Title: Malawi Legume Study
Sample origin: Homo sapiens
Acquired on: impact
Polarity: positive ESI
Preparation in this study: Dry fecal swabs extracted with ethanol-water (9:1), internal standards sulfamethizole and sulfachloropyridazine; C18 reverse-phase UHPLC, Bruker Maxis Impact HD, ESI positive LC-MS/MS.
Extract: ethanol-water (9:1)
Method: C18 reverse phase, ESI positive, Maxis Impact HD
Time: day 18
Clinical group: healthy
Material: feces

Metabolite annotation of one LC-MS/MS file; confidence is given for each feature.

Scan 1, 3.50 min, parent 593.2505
{591.3148, 508} {590.3748, 151} {590.3097, 180} {469.1586, 197} {468.1652, 999}[C26H24F2NO5+ (loss of C7H11NO)] {344.1721, 574} {343.1688, 594} {316.1204, 440} {291.1783, 274} {166.0896, 205}[C6H13FNO3+]
What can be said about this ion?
C33H35F2N2O6+ fits the precursor and fragments; [M+H]+ of C33H34F2N2O6. Structure not assigned.

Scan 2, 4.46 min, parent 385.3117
{385.3126, 999}[precursor] {367.3000, 144}[C26H39O+ (loss of H2O)] {349.2939, 74}[C26H37+ (loss of 2 H2O)] {255.2098, 108}[C19H27+ (loss of C7H14O2)] {213.1642, 157}[C16H21+ (loss of C10H20O2)] {161.1332, 74}[C12H17+] {159.1160, 94} {149.1371, 104} {147.1109, 93} {105.0724, 69}[C8H9+]
What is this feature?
Best ion formula, uncertain: C26H41O2+.

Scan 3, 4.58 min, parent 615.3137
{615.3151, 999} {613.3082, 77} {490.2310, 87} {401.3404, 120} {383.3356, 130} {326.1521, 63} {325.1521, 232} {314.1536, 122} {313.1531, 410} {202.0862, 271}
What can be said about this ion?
C33H44N4NaO6+; most likely C33H44N4O6 as [M+Na]+. No structure assigned. Likely class: Tetrapyrroles and derivatives.
Ranked candidates for C33H44N4O6 [M+Na]+: Urobilinogen, CCC1=C(C)C(Cc2[nH]c(Cc3[nH]c(CC4NC(=O)C(C)=C4CC)c(C)c3CCC(=O)O)c(CCC(=O)O)c2C)NC1=O: 0.52; CCC1=C(C)C(Cc2[nH]c(Cc3[nH]c(CC4NC(=O)C(CC)=C4C)c(C)c3CCC(=O)O)c(CCC(=O)O)c2C)NC1=O: 0.11; other: 0.37

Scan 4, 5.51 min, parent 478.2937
{478.2933, 116}[precursor] {476.3040, 70} {458.2713, 92} {395.2601, 56}[C19H40O6P+ (loss of C4H5NO)] {338.2814, 115}[C17H41NO3P+ (loss of C6H4O4)] {337.2746, 999}[C21H37O3+ (loss of C2H8NO4P)] {306.2758, 53} {240.0482, 52} {184.0744, 60}[C5H15NO4P+] {123.1039, 54}
What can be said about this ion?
Ion formula C23H45NO7P+; adduct and structure open. Likely class: Glycerophospholipids.
